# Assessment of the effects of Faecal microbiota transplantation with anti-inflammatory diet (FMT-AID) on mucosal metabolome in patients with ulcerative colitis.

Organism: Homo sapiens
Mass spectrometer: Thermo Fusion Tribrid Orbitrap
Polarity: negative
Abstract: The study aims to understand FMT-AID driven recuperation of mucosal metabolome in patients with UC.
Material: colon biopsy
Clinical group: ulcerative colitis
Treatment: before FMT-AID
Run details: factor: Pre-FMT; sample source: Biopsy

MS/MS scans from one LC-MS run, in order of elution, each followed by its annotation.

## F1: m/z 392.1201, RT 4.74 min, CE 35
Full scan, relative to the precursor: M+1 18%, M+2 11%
ms2 = [(87.008, 100, "C3H3O3-"), (98.061, 16, "C5H8NO-"), (170.045, 16, "C7H8NO4-"), (59.014, 4, "C2H3O2-")]
Best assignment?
C15H22NO11-; most likely C15H23NO11 as [M-H]-. No structure assigned. Class: Organooxygen compounds.
Possible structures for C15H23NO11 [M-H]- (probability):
  CC(=O)NC1C(O)CC(O)(C(=O)O)OC1C(O)C(COC(C)=O)OC(C)=O (0.18)
  CC(=O)NC1C(O)CC(O)(C(=O)O)OC1C(OC(C)=O)C(O)COC(C)=O (0.12)
  CC(=O)NC(C(O)CC(=O)C(=O)O)C(O)C(OC(C)=O)C(O)COC(C)=O (0.03)
  not listed (0.67)

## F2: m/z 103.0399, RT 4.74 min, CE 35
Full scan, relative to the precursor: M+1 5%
ms2 = [(59.014, 100, "C2H3O2- (loss of C2H4O)"), (103.040, 21, "C4H7O3- precursor"), (57.034, 20, "C3H5O- (loss of CH2O2)"), (78.948, 15), (93.939, 13), (68.005, 12)]
What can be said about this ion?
Ion formula C4H7O3-; adduct and structure open.

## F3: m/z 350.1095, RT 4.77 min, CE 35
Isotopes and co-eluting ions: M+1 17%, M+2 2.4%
ms2 = [(87.008, 100, "C3H3O3-"), (98.061, 18, "C5H8NO-"), (170.046, 9, "C7H8NO4-")]
Which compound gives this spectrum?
C13H20NO10-; most likely C13H21NO10 as [M-H]-. No structure assigned. Class: Organooxygen compounds.
Possible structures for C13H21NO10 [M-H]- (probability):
  N-Acetyl-9-O-acetylneuraminic acid, CC(=O)NC1C(O)CC(O)(C(=O)O)OC1C(O)C(O)COC(C)=O (0.47)
  7-O-Acetyl-N-acetylneuraminic acid, CC(=O)NC1C(O)CC(O)(C(=O)O)OC1C(OC(C)=O)C(O)CO (0.10)
  CC(=O)NC(C(O)CC(=O)C(=O)O)C(O)C(O)C(O)COC(C)=O (0.05)
  CC(=O)NC1C(O)CC(O)(C(=O)O)OC1C(O)C(CO)OC(C)=O (0.04)
  CC(=O)NC1C(OC(C)=O)CC(O)(C(=O)O)OC1C(O)C(O)CO (0.03)
  not listed (0.31)

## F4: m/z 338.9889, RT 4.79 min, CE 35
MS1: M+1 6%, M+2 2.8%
ms2 = [(96.969, 100, "H2O4P-"), (78.959, 42, "O3P-"), (338.988, 8, "C6H13O12P2- precursor"), (241.012, 7, "C6H10O8P- (loss of H3PO4)"), (158.925, 6)]
Which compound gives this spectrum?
C6H13O12P2-; most likely C6H14O12P2 as [M-H]-. No structure assigned. Class: Organooxygen compounds.
Possible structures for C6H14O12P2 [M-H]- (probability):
  Fosfructose, O=P(O)(O)OCC1OC(O)(COP(=O)(O)O)C(O)C1O (0.30)
  1,6-di-O-phosphono-fructose, O=C(COP(=O)(O)O)C(O)C(O)C(O)COP(=O)(O)O (0.14)
  Fructose 2,6-bisphosphate, O=P(O)(O)OCC1OC(CO)(OP(=O)(O)O)C(O)C1O (0.13)
  not listed (0.43)

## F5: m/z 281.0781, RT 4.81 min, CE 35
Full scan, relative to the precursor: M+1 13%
ms2 = [(108.045, 100, "C6H6NO-"), (152.035, 72, "C7H6NO3-"), (128.035, 68, "C5H6NO3-"), (281.078, 57, "C12H13N2O6- precursor"), (263.068, 39, "C12H11N2O5- (loss of H2O)"), (216.922, 36), (234.933, 33), (204.052, 25, "C7H10NO6- (loss of C5H3N)"), (219.077, 24, "C11H11N2O3- (loss of CH2O3)"), (272.895, 23), (279.017, 21), (91.999, 20, "CH2NO4-"), (274.062, 20), (215.196, 20), (109.144, 18)]
What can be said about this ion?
C12H13N2O6-; most likely C12H14N2O6 as [M-H]-. No structure assigned. Class: Carboxylic acids and derivatives.
Possible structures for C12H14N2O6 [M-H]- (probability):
  4-[(4-amino-4-carboxybutanoyl)amino]-2-hydroxybenzoic acid, NC(CCC(=O)Nc1ccc(C(=O)O)c(O)c1)C(=O)O (0.06)
  NC(CCC(=O)Nc1ccc(O)c(C(=O)O)c1)C(=O)O (0.05)
  NC(CCC(=O)Nc1cc(C(=O)O)ccc1O)C(=O)O (in silico) (0.04)
  not listed (0.85)

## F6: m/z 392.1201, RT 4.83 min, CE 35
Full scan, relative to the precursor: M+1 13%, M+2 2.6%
ms2 = [(87.008, 100, "C3H3O3-"), (98.061, 17, "C5H8NO-"), (170.046, 10, "C7H8NO4-"), (59.014, 5, "C2H3O2-")]
Which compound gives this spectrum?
C15H22NO11-; most likely C15H23NO11 as [M-H]-. No structure assigned. Class: Organooxygen compounds.
Possible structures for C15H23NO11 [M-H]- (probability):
  CC(=O)NC1C(O)CC(O)(C(=O)O)OC1C(O)C(COC(C)=O)OC(C)=O (0.18)
  CC(=O)NC1C(O)CC(O)(C(=O)O)OC1C(OC(C)=O)C(O)COC(C)=O (0.12)
  CC(=O)NC(C(O)CC(=O)C(=O)O)C(O)C(OC(C)=O)C(O)COC(C)=O (0.03)
  not listed (0.67)

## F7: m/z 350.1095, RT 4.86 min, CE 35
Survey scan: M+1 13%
ms2 = [(87.008, 100, "C3H3O3-"), (98.061, 14, "C5H8NO-"), (170.045, 7, "C7H8NO4-")]
Identity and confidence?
C13H20NO10-; most likely C13H21NO10 as [M-H]-. No structure assigned. Class: Organooxygen compounds.
Possible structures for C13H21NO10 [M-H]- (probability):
  N-Acetyl-9-O-acetylneuraminic acid, CC(=O)NC1C(O)CC(O)(C(=O)O)OC1C(O)C(O)COC(C)=O (0.47)
  7-O-Acetyl-N-acetylneuraminic acid, CC(=O)NC1C(O)CC(O)(C(=O)O)OC1C(OC(C)=O)C(O)CO (0.10)
  CC(=O)NC(C(O)CC(=O)C(=O)O)C(O)C(O)C(O)COC(C)=O (0.05)
  CC(=O)NC1C(O)CC(O)(C(=O)O)OC1C(O)C(CO)OC(C)=O (0.04)
  CC(=O)NC1C(OC(C)=O)CC(O)(C(=O)O)OC1C(O)C(O)CO (0.03)
  not listed (0.31)

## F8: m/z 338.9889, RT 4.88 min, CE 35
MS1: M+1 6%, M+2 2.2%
ms2 = [(96.969, 100, "H2O4P-"), (78.959, 45, "O3P-"), (338.988, 9, "C6H13O12P2- precursor"), (241.012, 7, "C6H10O8P- (loss of H3PO4)"), (158.925, 4)]
Annotation?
C6H13O12P2-; most likely C6H14O12P2 as [M-H]-. No structure assigned. Class: Organooxygen compounds.
Possible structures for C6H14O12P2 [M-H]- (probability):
  Fosfructose, O=P(O)(O)OCC1OC(O)(COP(=O)(O)O)C(O)C1O (0.30)
  1,6-di-O-phosphono-fructose, O=C(COP(=O)(O)O)C(O)C(O)C(O)COP(=O)(O)O (0.14)
  Fructose 2,6-bisphosphate, O=P(O)(O)OCC1OC(CO)(OP(=O)(O)O)C(O)C1O (0.13)
  not listed (0.43)

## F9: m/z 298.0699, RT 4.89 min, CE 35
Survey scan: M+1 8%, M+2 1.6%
ms2 = [(78.959, 100, "O3P-"), (96.969, 41, "H2O4P-"), (298.070, 24, "C9H17NO8P- precursor")]
What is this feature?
Ion formula C9H17NO8P-; adduct and structure open.

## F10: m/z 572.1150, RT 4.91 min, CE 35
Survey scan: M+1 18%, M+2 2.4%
ms2 = [(134.047, 100, "C5H4N5-"), (572.114, 15, "C19H23N7O12P- precursor"), (78.959, 12, "O3P-"), (211.001, 11, "C5H8O7P-"), (111.020, 7, "C4H3N2O2-"), (96.969, 5, "H2O4P-"), (328.045, 5)]
What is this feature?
C19H23N7O12P-; most likely C19H24N7O12P as [M-H]-. No structure assigned.
Possible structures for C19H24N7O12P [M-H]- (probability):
  Nc1ncnc2c1ncn2C1OC(CO)C(OP(=O)(O)OCC2OC(n3ccc(=O)[nH]c3=O)C(O)C2O)C1O (0.48)
  Uridylyladenosine, Nc1ncnc2c1ncn2C1OC(COP(=O)(O)OC2C(CO)OC(n3ccc(=O)[nH]c3=O)C2O)C(O)C1O (0.15)
  Nc1ncnc2c1ncn2C1OC(CO)C(O)C1OP(=O)(O)OCC1OC(n2ccc(=O)[nH]c2=O)C(O)C1O (0.07)
  Nc1ncnc2c1ncn2C1OC(COP(=O)(O)OC2C(O)C(CO)OC2n2ccc(O)nc2=O)C(O)C1O (0.05)
  not listed (0.25)

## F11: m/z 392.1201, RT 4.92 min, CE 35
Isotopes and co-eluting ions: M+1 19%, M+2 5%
ms2 = [(87.008, 100, "C3H3O3-"), (98.061, 18, "C5H8NO-"), (170.046, 9, "C7H8NO4-"), (179.082, 5), (59.014, 4, "C2H3O2-")]
Identity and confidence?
C15H22NO11-; most likely C15H23NO11 as [M-H]-. No structure assigned.
Possible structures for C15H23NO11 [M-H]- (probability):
  CC(=O)NC1C(O)CC(O)(C(=O)O)OC1C(O)C(COC(C)=O)OC(C)=O (0.18)
  CC(=O)NC1C(O)CC(O)(C(=O)O)OC1C(OC(C)=O)C(O)COC(C)=O (0.12)
  CC(=O)NC(C(O)CC(=O)C(=O)O)C(O)C(OC(C)=O)C(O)COC(C)=O (0.03)
  not listed (0.67)

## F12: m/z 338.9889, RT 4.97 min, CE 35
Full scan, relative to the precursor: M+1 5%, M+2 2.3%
ms2 = [(96.969, 100, "H2O4P-"), (78.959, 44, "O3P-"), (338.988, 8, "C6H13O12P2- precursor"), (241.012, 7, "C6H10O8P- (loss of H3PO4)"), (176.936, 5)]
What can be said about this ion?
C6H13O12P2-; most likely C6H14O12P2 as [M-H]-. No structure assigned. Class: Organooxygen compounds.
Possible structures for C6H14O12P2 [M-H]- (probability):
  Fosfructose, O=P(O)(O)OCC1OC(O)(COP(=O)(O)O)C(O)C1O (0.30)
  1,6-di-O-phosphono-fructose, O=C(COP(=O)(O)O)C(O)C(O)C(O)COP(=O)(O)O (0.14)
  Fructose 2,6-bisphosphate, O=P(O)(O)OCC1OC(CO)(OP(=O)(O)O)C(O)C1O (0.13)
  not listed (0.43)

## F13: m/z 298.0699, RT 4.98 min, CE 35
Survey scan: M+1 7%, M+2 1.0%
ms2 = [(78.959, 100, "O3P-"), (96.969, 33, "H2O4P-"), (298.069, 21, "C9H17NO8P- precursor")]
What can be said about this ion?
Ion formula C9H17NO8P-; adduct and structure open. Class: Carboxylic acids and derivatives.

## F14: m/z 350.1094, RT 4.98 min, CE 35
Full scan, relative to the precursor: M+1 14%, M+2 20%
ms2 = [(87.008, 100, "C3H3O3-"), (98.061, 19, "C5H8NO-"), (170.046, 11, "C7H8NO4-"), (100.933, 5)]
Annotation?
C13H20NO10-; most likely C13H21NO10 as [M-H]-. No structure assigned. Class: Organooxygen compounds.
Possible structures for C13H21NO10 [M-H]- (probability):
  N-Acetyl-9-O-acetylneuraminic acid, CC(=O)NC1C(O)CC(O)(C(=O)O)OC1C(O)C(O)COC(C)=O (0.47)
  7-O-Acetyl-N-acetylneuraminic acid, CC(=O)NC1C(O)CC(O)(C(=O)O)OC1C(OC(C)=O)C(O)CO (0.10)
  CC(=O)NC(C(O)CC(=O)C(=O)O)C(O)C(O)C(O)COC(C)=O (0.05)
  CC(=O)NC1C(O)CC(O)(C(=O)O)OC1C(O)C(CO)OC(C)=O (0.04)
  CC(=O)NC1C(OC(C)=O)CC(O)(C(=O)O)OC1C(O)C(O)CO (0.03)
  not listed (0.31)

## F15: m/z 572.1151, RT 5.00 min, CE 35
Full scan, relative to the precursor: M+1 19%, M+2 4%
ms2 = [(134.047, 100, "C5H4N5-"), (572.115, 17, "C19H23N7O12P- precursor"), (211.001, 13, "C5H8O7P-"), (78.959, 10, "O3P-"), (328.045, 6), (111.020, 5, "C4H3N2O2-"), (96.969, 4, "H2O4P-")]
Which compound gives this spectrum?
C19H23N7O12P-; most likely C19H24N7O12P as [M-H]-. No structure assigned.
Possible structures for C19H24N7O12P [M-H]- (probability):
  Nc1ncnc2c1ncn2C1OC(CO)C(OP(=O)(O)OCC2OC(n3ccc(=O)[nH]c3=O)C(O)C2O)C1O (0.48)
  Uridylyladenosine, Nc1ncnc2c1ncn2C1OC(COP(=O)(O)OC2C(CO)OC(n3ccc(=O)[nH]c3=O)C2O)C(O)C1O (0.15)
  Nc1ncnc2c1ncn2C1OC(CO)C(O)C1OP(=O)(O)OCC1OC(n2ccc(=O)[nH]c2=O)C(O)C1O (0.07)
  Nc1ncnc2c1ncn2C1OC(COP(=O)(O)OC2C(O)C(CO)OC2n2ccc(O)nc2=O)C(O)C1O (0.05)
  not listed (0.25)

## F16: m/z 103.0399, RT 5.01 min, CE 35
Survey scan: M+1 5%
ms2 = [(59.014, 100, "C2H3O2- (loss of C2H4O)"), (103.040, 48, "C4H7O3- precursor"), (57.034, 23, "C3H5O- (loss of CH2O2)"), (73.055, 17), (53.903, 17)]
What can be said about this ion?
Ion formula C4H7O3-; adduct and structure open.

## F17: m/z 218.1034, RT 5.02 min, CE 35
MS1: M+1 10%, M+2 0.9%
ms2 = [(88.040, 100, "C3H6NO2-"), (146.082, 39, "C6H12NO3- (*NC(=O)C(O)C(C)(C)CO)"), (71.050, 28, "C4H7O- (*C(C)(C)CO)"), (71.014, 13, "C3H3O2-"), (218.103, 12, "C9H16NO5- precursor"), (99.045, 7, "C5H7O2-")]
Best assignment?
[M-H]-, C9H17NO5, CC(C)(CO)C(O)C(=O)NCCC(=O)O, pantothenic acid [level 2]. Class: Organic oxygen compounds > Organooxygen compounds.

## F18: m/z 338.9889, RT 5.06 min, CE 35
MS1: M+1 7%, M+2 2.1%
ms2 = [(96.969, 100, "H2O4P-"), (78.959, 40, "O3P-"), (241.012, 8, "C6H10O8P- (loss of H3PO4)"), (338.989, 8, "C6H13O12P2- precursor"), (158.925, 5)]
Best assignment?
C6H13O12P2-; most likely C6H14O12P2 as [M-H]-. No structure assigned. Class: Organooxygen compounds.
Possible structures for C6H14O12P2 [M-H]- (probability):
  Fosfructose, O=P(O)(O)OCC1OC(O)(COP(=O)(O)O)C(O)C1O (0.30)
  1,6-di-O-phosphono-fructose, O=C(COP(=O)(O)O)C(O)C(O)C(O)COP(=O)(O)O (0.14)
  Fructose 2,6-bisphosphate, O=P(O)(O)OCC1OC(CO)(OP(=O)(O)O)C(O)C1O (0.13)
  not listed (0.43)
